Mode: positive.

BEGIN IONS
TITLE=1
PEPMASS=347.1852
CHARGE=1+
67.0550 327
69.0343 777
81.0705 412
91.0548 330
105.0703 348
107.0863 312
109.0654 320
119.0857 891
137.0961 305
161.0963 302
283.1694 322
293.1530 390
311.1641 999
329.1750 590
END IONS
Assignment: Composition C20H27O5+; not identified further. Estimated probability 1.00. CE 27.5.
Peak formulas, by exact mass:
  329.1750 C20H25O4+ (loss of H2O)
  311.1641 C20H23O3+ (loss of 2 H2O)
  293.1530 C20H21O2+ (loss of 3 H2O)
  283.1694 C19H23O2+ (loss of CH2O2 + H2O)
  161.0963 C11H13O+ (loss of C9H14O4)
  137.0961 C9H13O+
  119.0857 C9H11+
  109.0654 C7H9O+
  107.0863 C8H11+
  105.0703 C8H9+
  91.0548 C7H7+
  81.0705 C6H9+
  69.0343 C4H5O+
  67.0550 C5H7+

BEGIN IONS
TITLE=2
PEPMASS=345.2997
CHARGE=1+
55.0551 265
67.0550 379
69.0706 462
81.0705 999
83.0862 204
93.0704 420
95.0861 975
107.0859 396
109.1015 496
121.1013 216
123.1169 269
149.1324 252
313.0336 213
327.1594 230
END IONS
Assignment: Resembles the [M+H]+ spectrum of FA 18:1;O2 (m/z 315.2530); the precursor differs by +C2H6. Formula C20H40O4, [M+H]+. Treat the relationship as a lead only. CE 27.5.
Peak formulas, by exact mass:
  149.1324 C11H17+ (loss of C9H24O4)
  123.1169 C9H15+
  121.1013 C9H13+
  109.1015 C8H13+
  107.0859 C8H11+
  95.0861 C7H11+
  93.0704 C7H9+
  83.0862 C6H11+
  81.0705 C6H9+
  69.0706 C5H9+
  67.0550 C5H7+
  55.0551 C4H7+

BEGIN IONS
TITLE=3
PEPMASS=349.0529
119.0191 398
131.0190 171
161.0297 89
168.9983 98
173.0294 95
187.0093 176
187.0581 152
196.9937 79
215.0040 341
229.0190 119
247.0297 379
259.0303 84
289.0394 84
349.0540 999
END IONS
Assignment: No confident match or formula. CE 27.5.

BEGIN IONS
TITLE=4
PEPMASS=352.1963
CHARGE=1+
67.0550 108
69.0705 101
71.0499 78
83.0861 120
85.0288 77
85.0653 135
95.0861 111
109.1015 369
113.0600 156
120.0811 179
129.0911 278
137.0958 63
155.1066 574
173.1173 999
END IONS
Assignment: Ion C15H30NO8+, likely [M+NH4]+ of C15H26O8; structure open. Estimated probability 0.98. CE 27.5.
Peak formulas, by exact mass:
  173.1173 C9H17O3+ (loss of C6H13NO5)
  155.1066 C9H15O2+ (loss of C6H15NO6)
  137.0958 C9H13O+
  129.0911 C7H13O2+
  113.0600 C6H9O2+
  109.1015 C8H13+
  95.0861 C7H11+
  85.0653 C5H9O+
  85.0288 C4H5O2+
  83.0861 C6H11+
  71.0499 C4H7O+
  69.0705 C5H9+
  67.0550 C5H7+

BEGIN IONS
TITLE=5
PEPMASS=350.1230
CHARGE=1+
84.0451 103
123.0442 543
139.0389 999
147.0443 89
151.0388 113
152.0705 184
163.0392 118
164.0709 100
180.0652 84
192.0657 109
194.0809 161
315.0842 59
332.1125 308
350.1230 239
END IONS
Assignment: Ion C17H20NO7+, likely [M+H]+ of C17H19NO7; structure open. Estimated probability 0.78. CE 27.5.
Peak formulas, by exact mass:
  350.1230 C17H20NO7+ (precursor)
  332.1125 C17H18NO6+ (loss of H2O)
  194.0809 C10H12NO3+ (loss of C7H8O4)
  192.0657 C10H10NO3+ (loss of C7H10O4)
  180.0652 C9H10NO3+ (loss of C8H10O4)
  164.0709 C9H10NO2+ (loss of C8H10O5)
  163.0392 C9H7O3+ (loss of C8H13NO4)
  152.0705 C8H10NO2+ (loss of C9H10O5)
  151.0388 C8H7O3+ (loss of C9H13NO4)
  147.0443 C9H7O2+
  139.0389 C7H7O3+
  123.0442 C7H7O2+
  84.0451 C4H6NO+

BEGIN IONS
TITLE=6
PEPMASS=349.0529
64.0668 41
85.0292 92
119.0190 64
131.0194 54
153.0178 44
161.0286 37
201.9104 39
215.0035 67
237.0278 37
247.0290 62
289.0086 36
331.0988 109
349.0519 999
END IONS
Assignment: No confident match or formula. CE 27.5.

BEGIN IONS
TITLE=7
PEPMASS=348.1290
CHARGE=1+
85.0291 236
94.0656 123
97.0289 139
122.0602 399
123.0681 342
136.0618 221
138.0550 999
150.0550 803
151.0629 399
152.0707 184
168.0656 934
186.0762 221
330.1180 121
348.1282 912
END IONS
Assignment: Ion C14H22NO9+, likely [M+H]+ of C14H21NO9; structure open. Estimated probability 0.94. CE 27.5.
Peak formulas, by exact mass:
  348.1282 C14H22NO9+ (precursor)
  330.1180 C14H20NO8+ (loss of H2O)
  186.0762 C8H12NO4+ (loss of C6H10O5)
  168.0656 C8H10NO3+ (loss of C6H12O6)
  152.0707 C8H10NO2+ (loss of C6H12O7)
  151.0629 C8H9NO2+•
  150.0550 C8H8NO2+ (loss of C6H14O7)
  138.0550 C7H8NO2+
  123.0681 C7H9NO+•
  122.0602 C7H8NO+
  97.0289 C5H5O2+
  94.0656 C6H8N+
  85.0291 C4H5O2+

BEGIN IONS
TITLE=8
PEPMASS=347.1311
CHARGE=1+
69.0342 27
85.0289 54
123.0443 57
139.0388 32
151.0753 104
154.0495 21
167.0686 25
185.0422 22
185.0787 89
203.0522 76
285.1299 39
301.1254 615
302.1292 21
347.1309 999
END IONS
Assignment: Ion C13H24NaO9+, likely [M+Na]+ of C13H24O9; structure open. Estimated probability 0.92. CE 27.5.
Peak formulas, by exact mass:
  347.1309 C13H24NaO9+ (precursor)
  301.1254 C12H22NaO7+ (loss of CH2O2)
  203.0522 C6H12NaO6+ (loss of C7H12O3)
  185.0787 C7H14NaO4+ (loss of C6H10O5)
  167.0686 C7H12NaO3+ (loss of C6H12O6)
  151.0753 C9H11O2+ (loss of C4H13NaO7)
  139.0388 C7H7O3+
  123.0443 C7H7O2+
  85.0289 C4H5O2+
  69.0342 C4H5O+
Chance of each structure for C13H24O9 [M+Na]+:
  O=C(O)C(O)CCCCCOC1OC(CO)C(O)C(O)C1O (in silico) (0.11)
  something else (0.89)

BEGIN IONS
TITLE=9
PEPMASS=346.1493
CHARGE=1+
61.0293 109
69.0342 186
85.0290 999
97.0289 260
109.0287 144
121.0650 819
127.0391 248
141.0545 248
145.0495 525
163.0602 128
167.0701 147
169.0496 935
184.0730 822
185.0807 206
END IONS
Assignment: Precursor ion composition C15H24NO8+; no structure assigned. CE 27.5.
Peak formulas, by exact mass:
  185.0807 C9H13O4+ (loss of C6H11NO4)
  184.0730 C9H12O4+•
  169.0496 C8H9O4+ (loss of C7H15NO4)
  167.0701 C9H11O3+ (loss of C6H13NO5)
  163.0602 C6H11O5+ (loss of C9H13NO3)
  145.0495 C6H9O4+
  141.0545 C7H9O3+
  127.0391 C6H7O3+
  121.0650 C8H9O+
  109.0287 C6H5O2+
  97.0289 C5H5O2+
  85.0290 C4H5O2+
  69.0342 C4H5O+
  61.0293 C2H5O2+

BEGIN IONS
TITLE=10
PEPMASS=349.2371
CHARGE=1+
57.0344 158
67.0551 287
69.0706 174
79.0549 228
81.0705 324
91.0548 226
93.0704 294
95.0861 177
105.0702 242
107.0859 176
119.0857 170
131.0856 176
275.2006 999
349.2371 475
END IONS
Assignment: Composition C21H33O4+; not identified further. Estimated probability 1.00. CE 27.5.
Peak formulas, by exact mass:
  349.2371 C21H33O4+ (precursor)
  275.2006 C18H27O2+ (loss of C3H6O2)
  131.0856 C10H11+
  119.0857 C9H11+
  107.0859 C8H11+
  105.0702 C8H9+
  95.0861 C7H11+
  93.0704 C7H9+
  91.0548 C7H7+
  81.0705 C6H9+
  79.0549 C6H7+
  69.0706 C5H9+
  67.0551 C5H7+
  57.0344 C3H5O+
Chance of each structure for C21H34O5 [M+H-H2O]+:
  CCC=CCC1C(=O)C=CC1CCCCCCCC(=O)OCC(O)CO (0.38)
  something else (0.62)

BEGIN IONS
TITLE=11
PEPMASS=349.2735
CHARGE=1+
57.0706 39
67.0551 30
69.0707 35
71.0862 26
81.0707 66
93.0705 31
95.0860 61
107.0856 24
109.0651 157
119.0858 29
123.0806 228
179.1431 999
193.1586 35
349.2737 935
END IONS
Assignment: Composition C22H37O3+; not identified further. Class: Fatty Acyls. Estimated probability 1.00. CE 27.5.
Peak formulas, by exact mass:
  349.2737 C22H37O3+ (precursor)
  179.1431 C12H19O+ (loss of C10H18O2)
  123.0806 C8H11O+
  109.0651 C7H9O+
  95.0860 C7H11+
  81.0707 C6H9+

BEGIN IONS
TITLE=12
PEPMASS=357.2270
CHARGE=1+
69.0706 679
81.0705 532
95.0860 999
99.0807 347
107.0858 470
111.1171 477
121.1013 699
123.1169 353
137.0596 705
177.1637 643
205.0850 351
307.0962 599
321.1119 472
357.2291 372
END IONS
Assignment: Composition C19H33O6+; not identified further. Estimated probability 1.00. CE 27.5.
Peak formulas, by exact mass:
  357.2291 C19H33O6+ (precursor)
  177.1637 C13H21+ (loss of C6H12O6)
  137.0596 C8H9O2+
  123.1169 C9H15+
  121.1013 C9H13+
  111.1171 C8H15+
  107.0858 C8H11+
  99.0807 C6H11O+
  95.0860 C7H11+
  81.0705 C6H9+
  69.0706 C5H9+

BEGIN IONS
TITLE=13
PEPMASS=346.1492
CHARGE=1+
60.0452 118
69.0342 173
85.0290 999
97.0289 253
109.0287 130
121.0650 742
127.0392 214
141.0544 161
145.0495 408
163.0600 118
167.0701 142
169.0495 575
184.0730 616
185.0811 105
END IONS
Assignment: The ion is best explained as C15H24NO8+. CE 27.5.
Peak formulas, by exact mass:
  185.0811 C9H13O4+ (loss of C6H11NO4)
  184.0730 C9H12O4+•
  169.0495 C8H9O4+ (loss of C7H15NO4)
  167.0701 C9H11O3+ (loss of C6H13NO5)
  163.0600 C6H11O5+ (loss of C9H13NO3)
  145.0495 C6H9O4+
  141.0544 C7H9O3+
  127.0392 C6H7O3+
  121.0650 C8H9O+
  109.0287 C6H5O2+
  97.0289 C5H5O2+
  85.0290 C4H5O2+
  69.0342 C4H5O+

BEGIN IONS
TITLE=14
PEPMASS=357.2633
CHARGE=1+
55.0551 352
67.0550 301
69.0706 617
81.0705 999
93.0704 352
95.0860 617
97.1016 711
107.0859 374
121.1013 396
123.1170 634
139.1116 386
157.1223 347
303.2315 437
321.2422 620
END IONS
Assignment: Level 3: related to FA 18:1;O2, with +C2H2O (+42.0106 Da). So [M+H]+ of C20H36O5. The formula is firmer than the structure. CE 27.5.
Peak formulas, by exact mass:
  321.2422 C20H33O3+ (loss of 2 H2O)
  303.2315 C20H31O2+ (loss of 3 H2O)
  139.1116 C9H15O+
  123.1170 C9H15+
  121.1013 C9H13+
  107.0859 C8H11+
  97.1016 C7H13+
  95.0860 C7H11+
  93.0704 C7H9+
  81.0705 C6H9+
  69.0706 C5H9+
  67.0550 C5H7+
  55.0551 C4H7+

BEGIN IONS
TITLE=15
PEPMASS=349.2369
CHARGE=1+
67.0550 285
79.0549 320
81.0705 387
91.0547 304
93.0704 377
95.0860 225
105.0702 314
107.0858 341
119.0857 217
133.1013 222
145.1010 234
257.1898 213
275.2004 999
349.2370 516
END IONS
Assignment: Composition C21H33O4+; not identified further. Estimated probability 0.99. CE 27.5.
Peak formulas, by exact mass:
  349.2370 C21H33O4+ (precursor)
  275.2004 C18H27O2+ (loss of C3H6O2)
  257.1898 C18H25O+ (loss of C3H8O3)
  145.1010 C11H13+
  133.1013 C10H13+
  119.0857 C9H11+
  107.0858 C8H11+
  105.0702 C8H9+
  95.0860 C7H11+
  93.0704 C7H9+
  91.0547 C7H7+
  81.0705 C6H9+
  79.0549 C6H7+
  67.0550 C5H7+

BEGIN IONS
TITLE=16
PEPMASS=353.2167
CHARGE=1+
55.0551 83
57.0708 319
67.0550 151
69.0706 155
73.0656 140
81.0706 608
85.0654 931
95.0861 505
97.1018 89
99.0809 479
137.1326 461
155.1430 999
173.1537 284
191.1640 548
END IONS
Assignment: Ion C16H33O8+, likely [M+H]+ of C16H32O8; structure open. Estimated probability 0.99. CE 27.5.
Peak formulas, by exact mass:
  191.1640 C10H23O3+ (loss of C6H10O5)
  173.1537 C10H21O2+ (loss of C6H12O6)
  155.1430 C10H19O+ (loss of C6H14O7)
  137.1326 C10H17+
  99.0809 C6H11O+
  97.1018 C7H13+
  95.0861 C7H11+
  85.0654 C5H9O+
  81.0706 C6H9+
  73.0656 C4H9O+
  69.0706 C5H9+
  67.0550 C5H7+
  57.0708 C4H9+
  55.0551 C4H7+

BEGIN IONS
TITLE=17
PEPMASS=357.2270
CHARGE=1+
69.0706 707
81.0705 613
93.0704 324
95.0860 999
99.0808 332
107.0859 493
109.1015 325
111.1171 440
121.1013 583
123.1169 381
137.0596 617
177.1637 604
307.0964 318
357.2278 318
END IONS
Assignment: Composition C19H33O6+; not identified further. Estimated probability 1.00. CE 27.5.
Peak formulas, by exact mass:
  357.2278 C19H33O6+ (precursor)
  177.1637 C13H21+ (loss of C6H12O6)
  137.0596 C8H9O2+
  123.1169 C9H15+
  121.1013 C9H13+
  111.1171 C8H15+
  109.1015 C8H13+
  107.0859 C8H11+
  99.0808 C6H11O+
  95.0860 C7H11+
  93.0704 C7H9+
  81.0705 C6H9+
  69.0706 C5H9+

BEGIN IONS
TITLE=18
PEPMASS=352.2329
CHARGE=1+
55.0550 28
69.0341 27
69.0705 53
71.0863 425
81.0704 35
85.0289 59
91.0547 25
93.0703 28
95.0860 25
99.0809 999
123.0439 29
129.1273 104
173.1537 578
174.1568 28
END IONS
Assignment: Ion C16H34NO7+, likely [M+NH4]+ of C16H30O7; structure open. Estimated probability 0.98. CE 27.5.
Peak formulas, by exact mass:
  173.1537 C10H21O2+ (loss of C6H13NO5)
  129.1273 C8H17O+
  99.0809 C6H11O+
  85.0289 C4H5O2+
  71.0863 C5H11+
  69.0705 C5H9+

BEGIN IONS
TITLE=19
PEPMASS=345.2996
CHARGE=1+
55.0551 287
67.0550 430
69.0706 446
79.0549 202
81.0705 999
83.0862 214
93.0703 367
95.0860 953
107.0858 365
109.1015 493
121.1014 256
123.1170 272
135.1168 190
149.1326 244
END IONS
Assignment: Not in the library, but it fragments like FA 18:1;O2 offset by +30.0470 = +C2H6. Formula C20H40O4, [M+H]+. The formula is firmer than the structure. CE 27.5.
Peak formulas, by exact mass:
  149.1326 C11H17+ (loss of C9H24O4)
  135.1168 C10H15+
  123.1170 C9H15+
  121.1014 C9H13+
  109.1015 C8H13+
  107.0858 C8H11+
  95.0860 C7H11+
  93.0703 C7H9+
  83.0862 C6H11+
  81.0705 C6H9+
  79.0549 C6H7+
  69.0706 C5H9+
  67.0550 C5H7+
  55.0551 C4H7+

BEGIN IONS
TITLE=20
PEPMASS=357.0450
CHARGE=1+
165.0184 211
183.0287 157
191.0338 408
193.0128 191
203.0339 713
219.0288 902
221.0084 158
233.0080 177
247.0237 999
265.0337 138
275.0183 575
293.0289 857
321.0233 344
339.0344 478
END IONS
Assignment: Level 3: C14H12O11 | [M+H]+ | Chebulic acid or isomer | O=C(O)CC(C(=O)O)C1c2c(cc(O)c(O)c2O)C(=O)OC1C(=O)O. CE 27.5.
Peak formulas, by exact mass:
  339.0344 C14H11O10+ (loss of H2O)
  321.0233 C14H9O9+ (loss of 2 H2O)
  293.0289 C13H9O8+ (loss of CH2O2 + H2O)
  275.0183 C13H7O7+ (loss of CH6O4)
  265.0337 C12H9O7+ (loss of C2H4O4)
  247.0237 C12H7O6+ (loss of C2H6O5)
  219.0288 C11H7O5+ (loss of C3H6O6)
  203.0339 C11H7O4+ (loss of C3H6O7)
  193.0128 C9H5O5+ (loss of C5H8O6)
  191.0338 C10H7O4+ (loss of C4H6O7)
  165.0184 C8H5O4+ (loss of C6H8O7)

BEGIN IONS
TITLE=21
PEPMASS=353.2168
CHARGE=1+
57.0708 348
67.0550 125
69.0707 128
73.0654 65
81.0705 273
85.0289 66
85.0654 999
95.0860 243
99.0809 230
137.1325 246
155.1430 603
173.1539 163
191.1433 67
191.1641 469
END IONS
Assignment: Ion C16H33O8+, likely [M+H]+ of C16H32O8; structure open. Estimated probability 0.98. CE 27.5.
Peak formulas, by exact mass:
  191.1641 C10H23O3+ (loss of C6H10O5)
  191.1433 C13H19O+ (loss of C3H14O7)
  173.1539 C10H21O2+ (loss of C6H12O6)
  155.1430 C10H19O+ (loss of C6H14O7)
  137.1325 C10H17+
  99.0809 C6H11O+
  95.0860 C7H11+
  85.0654 C5H9O+
  85.0289 C4H5O2+
  81.0705 C6H9+
  73.0654 C4H9O+
  69.0707 C5H9+
  67.0550 C5H7+
  57.0708 C4H9+

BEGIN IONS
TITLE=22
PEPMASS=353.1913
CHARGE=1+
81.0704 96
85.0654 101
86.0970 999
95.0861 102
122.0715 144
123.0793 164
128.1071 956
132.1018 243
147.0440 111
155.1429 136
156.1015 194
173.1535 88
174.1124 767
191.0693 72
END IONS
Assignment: Ion C14H29N2O8+, likely [M+NH4]+ of C14H25NO8; structure open. Class: Carboxylic acids and derivatives. Estimated probability 0.93. CE 27.5.
Peak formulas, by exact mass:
  174.1124 C8H16NO3+ (loss of C6H13NO5)
  173.1535 C10H21O2+ (loss of C4H8N2O6)
  156.1015 C8H14NO2+ (loss of C6H15NO6)
  155.1429 C10H19O+ (loss of C4H10N2O7)
  147.0440 C9H7O2+
  132.1018 C6H14NO2+
  128.1071 C7H14NO+
  95.0861 C7H11+
  86.0970 C5H12N+
  85.0654 C5H9O+
  81.0704 C6H9+

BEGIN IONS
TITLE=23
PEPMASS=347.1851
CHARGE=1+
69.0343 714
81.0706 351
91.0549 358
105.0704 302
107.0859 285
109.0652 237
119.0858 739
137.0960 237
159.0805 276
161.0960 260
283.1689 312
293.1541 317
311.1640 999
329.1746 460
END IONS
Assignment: Composition C20H27O5+; not identified further. Estimated probability 1.00. CE 27.5.
Peak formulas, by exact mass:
  329.1746 C20H25O4+ (loss of H2O)
  311.1640 C20H23O3+ (loss of 2 H2O)
  293.1541 C20H21O2+ (loss of 3 H2O)
  283.1689 C19H23O2+ (loss of CH2O2 + H2O)
  161.0960 C11H13O+ (loss of C9H14O4)
  159.0805 C11H11O+ (loss of C9H16O4)
  137.0960 C9H13O+
  119.0858 C9H11+
  109.0652 C7H9O+
  107.0859 C8H11+
  105.0704 C8H9+
  91.0549 C7H7+
  81.0706 C6H9+
  69.0343 C4H5O+

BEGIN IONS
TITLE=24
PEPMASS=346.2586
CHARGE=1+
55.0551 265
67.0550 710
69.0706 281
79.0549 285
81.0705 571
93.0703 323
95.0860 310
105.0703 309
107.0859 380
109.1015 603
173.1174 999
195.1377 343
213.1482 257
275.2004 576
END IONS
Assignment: Ion C18H36NO5+, likely [M+NH4]+ of C18H32O5; structure open. Estimated probability 0.96. CE 27.5.
Peak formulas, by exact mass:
  275.2004 C18H27O2+ (loss of H9NO3)
  213.1482 C12H21O3+ (loss of C6H15NO2)
  173.1174 C9H17O3+ (loss of C9H19NO2)
  109.1015 C8H13+
  107.0859 C8H11+
  105.0703 C8H9+
  95.0860 C7H11+
  93.0703 C7H9+
  81.0705 C6H9+
  79.0549 C6H7+
  69.0706 C5H9+
  67.0550 C5H7+
  55.0551 C4H7+

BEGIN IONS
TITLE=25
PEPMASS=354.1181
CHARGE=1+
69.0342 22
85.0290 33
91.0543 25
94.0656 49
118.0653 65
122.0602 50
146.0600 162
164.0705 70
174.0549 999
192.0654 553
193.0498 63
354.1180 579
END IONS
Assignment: Composition C16H20NO8+; not identified further. Estimated probability 1.00. CE 27.5.
Peak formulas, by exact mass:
  354.1180 C16H20NO8+ (precursor)
  193.0498 C10H9O4+ (loss of C6H11NO4)
  192.0654 C10H10NO3+ (loss of C6H10O5)
  174.0549 C10H8NO2+ (loss of C6H12O6)
  164.0705 C9H10NO2+ (loss of C7H10O6)
  146.0600 C9H8NO+
  122.0602 C7H8NO+
  118.0653 C8H8N+
  94.0656 C6H8N+

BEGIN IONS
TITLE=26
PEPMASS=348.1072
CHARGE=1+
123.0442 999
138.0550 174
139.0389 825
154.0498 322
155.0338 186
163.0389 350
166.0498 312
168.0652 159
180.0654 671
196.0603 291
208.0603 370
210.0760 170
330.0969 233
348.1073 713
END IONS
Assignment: Ion C17H18NO7+, likely [M+H]+ of C17H17NO7; structure open. Estimated probability 0.92. CE 27.5.
Peak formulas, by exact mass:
  348.1073 C17H18NO7+ (precursor)
  330.0969 C17H16NO6+ (loss of H2O)
  210.0760 C10H12NO4+ (loss of C7H6O3)
  208.0603 C10H10NO4+ (loss of C7H8O3)
  196.0603 C9H10NO4+ (loss of C8H8O3)
  180.0654 C9H10NO3+ (loss of C8H8O4)
  168.0652 C8H10NO3+ (loss of C9H8O4)
  166.0498 C8H8NO3+ (loss of C9H10O4)
  163.0389 C9H7O3+ (loss of C8H11NO4)
  155.0338 C7H7O4+ (loss of C10H11NO3)
  154.0498 C7H8NO3+ (loss of C10H10O4)
  139.0389 C7H7O3+
  138.0550 C7H8NO2+
  123.0442 C7H7O2+

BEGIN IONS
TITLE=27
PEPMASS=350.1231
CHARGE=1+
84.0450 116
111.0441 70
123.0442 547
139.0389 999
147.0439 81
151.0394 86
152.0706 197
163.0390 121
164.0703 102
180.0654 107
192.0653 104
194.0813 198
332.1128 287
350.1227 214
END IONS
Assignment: Ion C17H20NO7+, likely [M+H]+ of C17H19NO7; structure open. Estimated probability 0.78. CE 27.5.
Peak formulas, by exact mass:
  350.1227 C17H20NO7+ (precursor)
  332.1128 C17H18NO6+ (loss of H2O)
  194.0813 C10H12NO3+ (loss of C7H8O4)
  192.0653 C10H10NO3+ (loss of C7H10O4)
  180.0654 C9H10NO3+ (loss of C8H10O4)
  164.0703 C9H10NO2+ (loss of C8H10O5)
  163.0390 C9H7O3+ (loss of C8H13NO4)
  152.0706 C8H10NO2+ (loss of C9H10O5)
  151.0394 C8H7O3+ (loss of C9H13NO4)
  147.0439 C9H7O2+
  139.0389 C7H7O3+
  123.0442 C7H7O2+
  111.0441 C6H7O2+
  84.0450 C4H6NO+

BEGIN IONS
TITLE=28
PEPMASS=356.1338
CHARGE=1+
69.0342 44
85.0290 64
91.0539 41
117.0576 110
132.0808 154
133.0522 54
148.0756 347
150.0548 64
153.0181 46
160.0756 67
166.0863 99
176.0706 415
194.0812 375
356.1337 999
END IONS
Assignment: Composition C16H22NO8+; not identified further. Estimated probability 0.99. CE 27.5.
Peak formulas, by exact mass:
  356.1337 C16H22NO8+ (precursor)
  194.0812 C10H12NO3+ (loss of C6H10O5)
  176.0706 C10H10NO2+ (loss of C6H12O6)
  166.0863 C9H12NO2+ (loss of C7H10O6)
  160.0756 C10H10NO+ (loss of C6H12O7)
  153.0181 C7H5O4+
  150.0548 C8H8NO2+
  148.0756 C9H10NO+
  133.0522 C8H7NO+•
  132.0808 C9H10N+
  117.0576 C8H7N+•
  91.0539 C7H7+
  85.0290 C4H5O2+
  69.0342 C4H5O+

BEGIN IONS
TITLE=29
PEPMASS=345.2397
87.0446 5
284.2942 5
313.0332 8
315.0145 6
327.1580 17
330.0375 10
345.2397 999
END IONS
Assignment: No confident match or formula. CE 27.5.

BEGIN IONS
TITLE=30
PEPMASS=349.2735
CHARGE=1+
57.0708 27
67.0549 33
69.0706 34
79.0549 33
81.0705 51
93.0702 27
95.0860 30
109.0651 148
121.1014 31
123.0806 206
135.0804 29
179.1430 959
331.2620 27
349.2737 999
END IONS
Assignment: Composition C22H37O3+; not identified further. Estimated probability 1.00. CE 27.5.
Peak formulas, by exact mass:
  349.2737 C22H37O3+ (precursor)
  179.1430 C12H19O+ (loss of C10H18O2)
  123.0806 C8H11O+
  109.0651 C7H9O+
  81.0705 C6H9+

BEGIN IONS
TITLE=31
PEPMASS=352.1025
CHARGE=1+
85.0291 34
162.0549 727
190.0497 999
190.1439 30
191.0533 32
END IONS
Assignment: Composition C16H18NO8+; not identified further. Estimated probability 0.99. CE 27.5.
Peak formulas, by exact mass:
  190.0497 C10H8NO3+ (loss of C6H10O5)
  162.0549 C9H8NO2+ (loss of C7H10O6)

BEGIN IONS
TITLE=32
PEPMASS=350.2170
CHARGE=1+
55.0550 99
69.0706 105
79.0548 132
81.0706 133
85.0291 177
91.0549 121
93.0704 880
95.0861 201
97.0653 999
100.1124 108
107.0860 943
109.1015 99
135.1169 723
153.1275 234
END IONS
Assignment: Composition C16H32NO7+; not identified further. Estimated probability 1.00. CE 27.5.
Peak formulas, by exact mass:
  153.1275 C10H17O+ (loss of C6H15NO6)
  135.1169 C10H15+
  109.1015 C8H13+
  107.0860 C8H11+
  97.0653 C6H9O+
  95.0861 C7H11+
  93.0704 C7H9+
  91.0549 C7H7+
  85.0291 C4H5O2+
  81.0706 C6H9+
  79.0548 C6H7+
  69.0706 C5H9+
  55.0550 C4H7+

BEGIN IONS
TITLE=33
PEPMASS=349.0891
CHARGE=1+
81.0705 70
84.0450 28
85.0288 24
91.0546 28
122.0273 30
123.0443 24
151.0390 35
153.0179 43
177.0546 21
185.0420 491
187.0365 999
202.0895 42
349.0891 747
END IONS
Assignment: Ion C15H18NaO8+, likely [M+Na]+ of C15H18O8; structure open. Estimated probability 0.99. CE 27.5.
Peak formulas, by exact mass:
  349.0891 C15H18NaO8+ (precursor)
  187.0365 C9H8NaO3+ (loss of C6H10O5)
  185.0420 C6H10NaO5+ (loss of C9H8O3)
  153.0179 C7H5O4+ (loss of C8H13NaO4)
  81.0705 C6H9+

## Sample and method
Organism listed for the study: Vernicia fordii
Instrument: Q Exactive
Title: Reference metabolome of Vernicia fordii, several tissues, redundant spectra removed
